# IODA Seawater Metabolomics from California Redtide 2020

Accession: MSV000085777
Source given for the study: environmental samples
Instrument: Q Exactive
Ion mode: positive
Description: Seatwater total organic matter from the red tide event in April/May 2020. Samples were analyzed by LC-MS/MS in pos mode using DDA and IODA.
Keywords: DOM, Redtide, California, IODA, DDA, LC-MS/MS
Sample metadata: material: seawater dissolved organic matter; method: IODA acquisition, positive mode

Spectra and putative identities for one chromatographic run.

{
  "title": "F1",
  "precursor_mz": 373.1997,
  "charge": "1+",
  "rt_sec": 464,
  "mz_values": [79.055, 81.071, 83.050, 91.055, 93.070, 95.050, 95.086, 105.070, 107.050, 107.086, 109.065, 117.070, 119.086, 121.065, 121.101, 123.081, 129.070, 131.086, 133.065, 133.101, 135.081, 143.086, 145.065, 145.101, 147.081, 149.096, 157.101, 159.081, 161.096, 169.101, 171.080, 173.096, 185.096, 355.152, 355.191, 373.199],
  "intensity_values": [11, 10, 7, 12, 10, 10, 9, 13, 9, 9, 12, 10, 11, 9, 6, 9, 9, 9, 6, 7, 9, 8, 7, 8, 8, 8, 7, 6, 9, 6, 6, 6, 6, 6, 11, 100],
  "ann": ["C6H7+", "C6H9+", "C5H7O+", "C7H7+", "C7H9+", "C6H7O+", "C7H11+", "C8H9+", "C7H7O+", "C8H11+", "C7H9O+", "C9H9+", "C9H11+", "C8H9O+", "", "C8H11O+", "C10H9+", "C10H11+", "C9H9O+", "", "C9H11O+", "C11H11+", "C10H9O+", "", "C10H11O+", "C10H13O+", "C12H13+", "C11H11O+", "C11H13O+", "C13H13+", "C12H11O+", "C12H13O+", "C13H13O+ (C9H16O4 lost)", "", "", "precursor"]
}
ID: Level 3: related to the [M+H]+ ion of Canrenoic acid, CC12CCC(=O)C=C1C=CC1C2CCC2(C)C1CCC2(O)CCC(=O)O, with +O -H2 (+13.9793 Da). So [M+H]+ of C22H28O5. The scaffold is a hypothesis.

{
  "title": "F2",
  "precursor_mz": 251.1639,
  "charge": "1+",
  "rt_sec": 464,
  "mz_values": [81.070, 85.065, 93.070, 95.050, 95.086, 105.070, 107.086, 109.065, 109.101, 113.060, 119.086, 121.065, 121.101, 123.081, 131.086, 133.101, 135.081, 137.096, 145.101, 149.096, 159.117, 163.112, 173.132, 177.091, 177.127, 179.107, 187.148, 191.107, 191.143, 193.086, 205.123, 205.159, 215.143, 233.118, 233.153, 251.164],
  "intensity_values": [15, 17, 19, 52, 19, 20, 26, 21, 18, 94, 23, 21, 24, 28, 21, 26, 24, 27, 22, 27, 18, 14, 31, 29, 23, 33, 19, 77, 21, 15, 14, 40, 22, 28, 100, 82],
  "ann": ["C6H9+ (C9H14O3 lost)", "C5H9O+ (C10H14O2 lost)", "C7H9+ (C8H14O3 lost)", "C6H7O+ (C9H16O2 lost)", "C7H11+ (C8H12O3 lost)", "C8H9+ (C7H14O3 lost)", "C8H11+ (C7H12O3 lost)", "C7H9O+ (C8H14O2 lost)", "C8H13+ (C7H10O3 lost)", "C6H9O2+ (C9H14O lost)", "C9H11+ (C6H12O3 lost)", "C8H9O+ (C7H14O2 lost)", "", "C8H11O+ (C7H12O2 lost)", "C10H11+ (C5H12O3 lost)", "", "C9H11O+ (C6H12O2 lost)", "C9H13O+ (C6H10O2 lost)", "", "C10H13O+ (C5H10O2 lost)", "C12H15+ (C3H8O3 lost)", "C11H15O+ (C4H8O2 lost)", "C13H17+ (C2H6O3 lost)", "C11H13O2+ (C4H10O lost)", "C12H17O+ (C3H6O2 lost)", "C11H15O2+ (C4H8O lost)", "C14H19+ (CH2O2 + H2O lost)", "C12H15O2+ (C3H8O lost)", "C13H19O+ (C2H4O2 lost)", "C11H13O3+ (C4H10 lost)", "C13H17O2+ (C2H6O lost)", "C14H21O+ (CH2O2 lost)", "C15H19O+ (2 H2O lost)", "", "C15H21O2+ (H2O lost)", "precursor"]
}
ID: Composition C15H23O3+; not identified further. Confidence 1.00.

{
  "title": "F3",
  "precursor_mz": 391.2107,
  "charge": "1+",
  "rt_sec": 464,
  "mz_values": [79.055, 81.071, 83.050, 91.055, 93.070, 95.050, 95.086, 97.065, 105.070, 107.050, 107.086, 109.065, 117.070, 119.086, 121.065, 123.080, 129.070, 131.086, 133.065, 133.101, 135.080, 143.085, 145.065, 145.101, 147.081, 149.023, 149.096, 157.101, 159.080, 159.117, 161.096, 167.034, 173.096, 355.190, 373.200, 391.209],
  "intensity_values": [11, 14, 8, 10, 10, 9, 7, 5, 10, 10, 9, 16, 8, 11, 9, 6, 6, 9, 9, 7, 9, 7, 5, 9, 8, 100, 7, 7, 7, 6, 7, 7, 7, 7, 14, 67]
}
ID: No annotation.

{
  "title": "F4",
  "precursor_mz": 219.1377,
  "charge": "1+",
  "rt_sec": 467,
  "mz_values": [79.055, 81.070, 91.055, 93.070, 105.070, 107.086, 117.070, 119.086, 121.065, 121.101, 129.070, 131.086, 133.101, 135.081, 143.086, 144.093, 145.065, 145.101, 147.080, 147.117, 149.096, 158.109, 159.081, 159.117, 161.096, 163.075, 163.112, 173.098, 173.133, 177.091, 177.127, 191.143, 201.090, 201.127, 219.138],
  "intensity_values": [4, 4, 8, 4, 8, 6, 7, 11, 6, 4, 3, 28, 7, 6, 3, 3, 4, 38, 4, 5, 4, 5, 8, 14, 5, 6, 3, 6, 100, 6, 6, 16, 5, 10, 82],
  "ann": ["C6H7+ (C8H12O2 lost)", "C6H9+ (C8H10O2 lost)", "C7H7+ (C7H12O2 lost)", "C7H9+ (C7H10O2 lost)", "C8H9+ (C6H10O2 lost)", "C8H11+ (C6H8O2 lost)", "C9H9+ (C5H10O2 lost)", "C9H11+ (C5H8O2 lost)", "C8H9O+ (C6H10O lost)", "", "C10H9+ (C4H10O2 lost)", "C10H11+ (C4H8O2 lost)", "", "C9H11O+ (C5H8O lost)", "C11H11+ (C3H8O2 lost)", "", "C10H9O+ (C4H10O lost)", "", "C10H11O+ (C4H8O lost)", "C11H15+ (C3H4O2 lost)", "C10H13O+ (C4H6O lost)", "", "C11H11O+ (C3H8O lost)", "C12H15+ (C2H4O2 lost)", "C11H13O+ (C3H6O lost)", "C10H11O2+ (C4H8 lost)", "C11H15O+ (C3H4O lost)", "", "C13H17+ (CH2O2 lost)", "C11H13O2+ (C3H6 lost)", "C12H17O+ (C2H2O lost)", "C13H19O+ (CO lost)", "", "C14H17O+ (H2O lost)", "precursor"]
}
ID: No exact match. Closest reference: parthenolide, C=C1C(=O)OC2C1CCC(C)=CCCC1(C)OC21 ([M+H-H2O]+ 231.1380), shifted by -12.0000 (-C). That gives C14H19O2+. Treat the relationship as a lead only.

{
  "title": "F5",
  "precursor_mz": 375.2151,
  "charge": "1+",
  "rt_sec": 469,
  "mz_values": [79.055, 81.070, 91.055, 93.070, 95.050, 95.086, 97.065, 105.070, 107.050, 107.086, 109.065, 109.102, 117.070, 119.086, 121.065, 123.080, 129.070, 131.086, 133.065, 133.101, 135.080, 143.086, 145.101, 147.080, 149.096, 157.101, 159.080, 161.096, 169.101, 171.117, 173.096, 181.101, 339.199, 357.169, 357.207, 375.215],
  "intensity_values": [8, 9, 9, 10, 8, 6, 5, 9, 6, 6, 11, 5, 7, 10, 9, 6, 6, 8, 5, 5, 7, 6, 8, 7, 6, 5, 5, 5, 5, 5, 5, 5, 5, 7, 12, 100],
  "ann": ["C6H7+", "C6H9+", "C7H7+", "C7H9+", "C6H7O+", "C7H11+", "", "C8H9+", "C7H7O+", "C8H11+", "C7H9O+", "C8H13+", "C9H9+", "C9H11+", "C8H9O+", "", "C10H9+", "C10H11+", "C9H9O+", "", "C9H11O+", "C11H11+", "", "C10H11O+", "C10H13O+", "C12H13+", "C11H11O+", "C11H13O+", "", "C13H15+", "C12H13O+", "", "", "", "C22H29O4+ (H2O lost)", "precursor"]
}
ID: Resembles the [M+H]+ spectrum of Bufarenogin (CC12CCC(O)CC1CCC1C2C(=O)C(O)C2(C)C(c3ccc(=O)oc3)CCC12O, m/z 417.2272); the precursor differs by -C2H2O. So [M+H]+ of C22H30O5. The formula is firmer than the structure.

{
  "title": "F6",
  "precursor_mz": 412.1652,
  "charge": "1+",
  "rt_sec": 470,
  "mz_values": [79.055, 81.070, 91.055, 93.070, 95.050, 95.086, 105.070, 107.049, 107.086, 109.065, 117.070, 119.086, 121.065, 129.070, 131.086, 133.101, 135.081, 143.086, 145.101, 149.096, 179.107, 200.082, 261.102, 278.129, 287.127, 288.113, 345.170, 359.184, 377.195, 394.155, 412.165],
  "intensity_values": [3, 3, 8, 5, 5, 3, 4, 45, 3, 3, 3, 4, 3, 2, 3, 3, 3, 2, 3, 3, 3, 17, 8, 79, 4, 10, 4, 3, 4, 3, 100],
  "ann": ["", "", "C7H7+", "", "", "", "", "C7H7O+", "", "", "", "", "", "", "", "", "", "", "", "", "", "C11H10N3O+", "C17H13N2O+ (C8H9NO2 lost)", "C17H16N3O+ (C8H6O2 lost)", "", "C18H14N3O+ (C7H8O2 lost)", "", "", "", "C25H20N3O2+ (H2O lost)", "precursor"]
}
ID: [M+H]+ of C25H21N3O3. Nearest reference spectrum Coelenteramide, O=C(Cc1ccc(O)cc1)Nc1ncc(-c2ccc(O)cc2)nc1Cc1ccccc1; the fit is partial, so an isomer is as likely. Belongs to Benzenoids / Benzene and substituted derivatives.

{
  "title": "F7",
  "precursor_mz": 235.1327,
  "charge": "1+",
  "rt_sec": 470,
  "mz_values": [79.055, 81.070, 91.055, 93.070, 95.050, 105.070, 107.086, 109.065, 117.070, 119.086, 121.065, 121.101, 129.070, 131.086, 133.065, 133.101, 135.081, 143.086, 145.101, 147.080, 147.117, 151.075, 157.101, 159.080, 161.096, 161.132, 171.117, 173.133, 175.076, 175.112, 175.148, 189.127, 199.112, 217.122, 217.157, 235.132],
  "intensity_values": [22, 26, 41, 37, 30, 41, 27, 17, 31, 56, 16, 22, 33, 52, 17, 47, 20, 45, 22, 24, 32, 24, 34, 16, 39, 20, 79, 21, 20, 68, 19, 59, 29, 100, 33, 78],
  "ann": ["C6H7+ (C8H12O3 lost)", "C6H9+ (C8H10O3 lost)", "C7H7+ (C7H12O3 lost)", "C7H9+ (C7H10O3 lost)", "C6H7O+ (C8H12O2 lost)", "C8H9+ (C6H10O3 lost)", "C8H11+ (C6H8O3 lost)", "C7H9O+ (C7H10O2 lost)", "C9H9+ (C5H10O3 lost)", "C9H11+ (C5H8O3 lost)", "C8H9O+ (C6H10O2 lost)", "", "C10H9+ (C4H10O3 lost)", "C10H11+ (C4H8O3 lost)", "C9H9O+ (C5H10O2 lost)", "", "C9H11O+ (C5H8O2 lost)", "C11H11+ (C3H8O3 lost)", "", "C10H11O+ (C4H8O2 lost)", "C11H15+ (C3H4O3 lost)", "C9H11O2+ (C5H8O lost)", "C12H13+ (C2H6O3 lost)", "C11H11O+ (C3H8O2 lost)", "C11H13O+ (C3H6O2 lost)", "C12H17+ (C2H2O3 lost)", "C13H15+ (CH2O2 + H2O lost)", "C13H17+ (CH2O3 lost)", "C11H11O2+ (C3H8O lost)", "C12H15O+ (C2H4O2 lost)", "", "C13H17O+ (CH2O2 lost)", "C14H15O+ (2 H2O lost)", "C14H17O2+ (H2O lost)", "", "precursor"]
}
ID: Composition C14H19O3+; not identified further. Confidence 1.00.

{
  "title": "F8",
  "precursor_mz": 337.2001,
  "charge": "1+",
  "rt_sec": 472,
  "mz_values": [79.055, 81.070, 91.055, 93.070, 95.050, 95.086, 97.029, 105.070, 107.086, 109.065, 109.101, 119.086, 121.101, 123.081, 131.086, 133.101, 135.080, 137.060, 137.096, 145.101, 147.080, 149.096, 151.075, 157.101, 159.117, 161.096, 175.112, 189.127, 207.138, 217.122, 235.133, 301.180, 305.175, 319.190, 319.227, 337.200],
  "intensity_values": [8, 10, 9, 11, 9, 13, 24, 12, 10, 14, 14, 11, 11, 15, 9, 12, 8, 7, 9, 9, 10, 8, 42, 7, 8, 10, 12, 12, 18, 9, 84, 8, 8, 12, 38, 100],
  "ann": ["C6H7+", "C6H9+", "C7H7+", "C7H9+", "C6H7O+", "C7H11+", "C5H5O2+", "C8H9+", "C8H11+", "C7H9O+", "C8H13+", "C9H11+", "", "C8H11O+", "C10H11+", "", "C9H11O+", "C8H9O2+", "C9H13O+", "", "C10H11O+ (C9H18O4 lost)", "C10H13O+ (C9H16O4 lost)", "C9H11O2+ (C10H18O3 lost)", "C12H13+ (C7H16O5 lost)", "C12H15+ (C7H14O5 lost)", "C11H13O+ (C8H16O4 lost)", "C12H15O+ (C7H14O4 lost)", "C13H17O+ (C6H12O4 lost)", "C13H19O2+ (C6H10O3 lost)", "C14H17O2+ (C5H12O3 lost)", "C14H19O3+ (C5H10O2 lost)", "C19H25O3+ (2 H2O lost)", "C18H25O4+ (CH4O lost)", "C19H27O4+ (H2O lost)", "", "precursor"]
}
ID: Composition C19H29O5+; not identified further. Confidence 1.00.

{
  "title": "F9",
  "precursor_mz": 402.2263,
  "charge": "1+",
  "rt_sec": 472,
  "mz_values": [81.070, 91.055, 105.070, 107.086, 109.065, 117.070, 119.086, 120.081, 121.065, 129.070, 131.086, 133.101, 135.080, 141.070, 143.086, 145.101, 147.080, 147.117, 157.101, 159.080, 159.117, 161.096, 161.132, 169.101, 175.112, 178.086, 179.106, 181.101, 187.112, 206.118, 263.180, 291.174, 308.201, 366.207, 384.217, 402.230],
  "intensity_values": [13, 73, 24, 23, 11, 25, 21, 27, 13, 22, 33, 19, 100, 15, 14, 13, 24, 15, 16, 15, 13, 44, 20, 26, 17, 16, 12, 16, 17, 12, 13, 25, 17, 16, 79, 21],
  "ann": ["C6H9+", "C7H7+", "C8H9+", "C8H11+", "C7H9O+", "C9H9+", "C9H11+", "C8H10N+", "C8H9O+", "C10H9+", "C10H11+", "", "C9H11O+", "C11H9+", "C11H11+", "", "C10H11O+", "C11H15+", "C12H13+", "C11H11O+", "C12H15+", "C11H13O+", "C12H17+", "C13H13+", "C12H15O+", "C10H12NO2+", "C11H15O2+", "C14H13+", "C13H15O+", "C12H16NO2+ (C11H16O3 lost)", "C20H23+ (C3H9NO5 lost)", "C21H23O+ (C2H9NO4 lost)", "C21H26NO+ (C2H6O4 lost)", "C23H28NO3+ (2 H2O lost)", "C23H30NO4+ (H2O lost)", "precursor"]
}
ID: Composition C23H32NO5+; not identified further. Confidence 0.97.

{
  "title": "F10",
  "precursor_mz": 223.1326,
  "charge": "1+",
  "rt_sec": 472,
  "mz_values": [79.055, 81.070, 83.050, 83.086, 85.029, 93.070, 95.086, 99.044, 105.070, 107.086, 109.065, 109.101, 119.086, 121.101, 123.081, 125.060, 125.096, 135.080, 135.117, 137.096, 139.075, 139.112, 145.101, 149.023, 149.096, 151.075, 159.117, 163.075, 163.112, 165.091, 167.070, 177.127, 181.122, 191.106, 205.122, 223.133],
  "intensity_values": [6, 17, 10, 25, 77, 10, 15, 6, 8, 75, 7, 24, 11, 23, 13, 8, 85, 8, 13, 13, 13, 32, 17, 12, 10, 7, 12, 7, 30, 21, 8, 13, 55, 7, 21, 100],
  "ann": ["C6H7+ (C7H12O3 lost)", "C6H9+ (C7H10O3 lost)", "C5H7O+ (C8H12O2 lost)", "C6H11+ (C7H8O3 lost)", "C4H5O2+ (C9H14O lost)", "C7H9+ (C6H10O3 lost)", "C7H11+ (C6H8O3 lost)", "C5H7O2+ (C8H12O lost)", "C8H9+ (C5H10O3 lost)", "C8H11+ (C5H8O3 lost)", "C7H9O+ (C6H10O2 lost)", "C8H13+ (C5H6O3 lost)", "C9H11+ (C4H8O3 lost)", "", "C8H11O+ (C5H8O2 lost)", "C7H9O2+ (C6H10O lost)", "C8H13O+ (C5H6O2 lost)", "C9H11O+ (C4H8O2 lost)", "C10H15+ (C3H4O3 lost)", "C9H13O+ (C4H6O2 lost)", "C8H11O2+ (C5H8O lost)", "C9H15O+ (C4H4O2 lost)", "", "", "C10H13O+ (C3H6O2 lost)", "C9H11O2+ (C4H8O lost)", "C12H15+ (CH2O2 + H2O lost)", "C10H11O2+ (C3H8O lost)", "C11H15O+ (C2H4O2 lost)", "C10H13O2+ (C3H6O lost)", "C9H11O3+ (C4H8 lost)", "C12H17O+ (CH2O2 lost)", "C11H17O2+ (C2H2O lost)", "C12H15O2+ (CH4O lost)", "C13H17O2+ (H2O lost)", "precursor"]
}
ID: Composition C13H19O3+; not identified further. Confidence 1.00.

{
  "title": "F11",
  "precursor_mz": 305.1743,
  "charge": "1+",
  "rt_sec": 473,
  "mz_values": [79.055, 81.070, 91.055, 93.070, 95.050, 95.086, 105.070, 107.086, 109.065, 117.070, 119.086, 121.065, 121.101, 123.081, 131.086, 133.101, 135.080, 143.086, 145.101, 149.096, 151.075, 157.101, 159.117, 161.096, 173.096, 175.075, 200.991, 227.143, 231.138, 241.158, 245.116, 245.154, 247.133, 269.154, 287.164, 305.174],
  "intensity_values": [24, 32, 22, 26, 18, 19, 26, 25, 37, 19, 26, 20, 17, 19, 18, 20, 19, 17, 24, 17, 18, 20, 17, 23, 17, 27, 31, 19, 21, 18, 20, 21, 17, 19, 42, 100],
  "ann": ["C6H7+", "C6H9+", "C7H7+", "C7H9+", "", "C7H11+", "C8H9+", "C8H11+ (C10H14O4 lost)", "C7H9O+ (C11H16O3 lost)", "C9H9+ (C9H16O4 lost)", "C9H11+ (C9H14O4 lost)", "C8H9O+ (C10H16O3 lost)", "", "C8H11O+ (C10H14O3 lost)", "C10H11+ (C8H14O4 lost)", "", "C9H11O+ (C9H14O3 lost)", "C11H11+ (C7H14O4 lost)", "", "C10H13O+ (C8H12O3 lost)", "C9H11O2+ (C9H14O2 lost)", "C12H13+ (C6H12O4 lost)", "C12H15+ (C6H10O4 lost)", "C11H13O+ (C7H12O3 lost)", "C12H13O+ (C6H12O3 lost)", "C11H11O2+ (C7H14O2 lost)", "", "C16H19O+ (C2H6O3 lost)", "C15H19O2+ (C3H6O2 lost)", "C17H21O+ (CH2O2 + H2O lost)", "", "C16H21O2+ (C2H4O2 lost)", "C15H19O3+ (C3H6O lost)", "C18H21O2+ (2 H2O lost)", "C18H23O3+ (H2O lost)", "precursor"]
}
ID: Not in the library, but it fragments like parthenolide (C=C1C(=O)OC2C1CCC(C)=CCCC1(C)OC21) offset by +56.0262 = +C3H4O. Formula C18H24O4, [M+H]+. The scaffold is a hypothesis.

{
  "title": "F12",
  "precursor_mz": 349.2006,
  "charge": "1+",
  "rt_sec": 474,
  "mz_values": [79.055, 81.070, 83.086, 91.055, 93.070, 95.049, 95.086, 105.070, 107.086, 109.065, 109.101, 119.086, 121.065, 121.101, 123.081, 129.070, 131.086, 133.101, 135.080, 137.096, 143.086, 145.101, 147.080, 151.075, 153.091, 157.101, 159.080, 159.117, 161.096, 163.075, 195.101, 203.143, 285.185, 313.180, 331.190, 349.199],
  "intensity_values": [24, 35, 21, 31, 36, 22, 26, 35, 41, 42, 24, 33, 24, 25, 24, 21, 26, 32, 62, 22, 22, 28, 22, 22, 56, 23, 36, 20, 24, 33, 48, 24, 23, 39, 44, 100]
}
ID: No annotation.
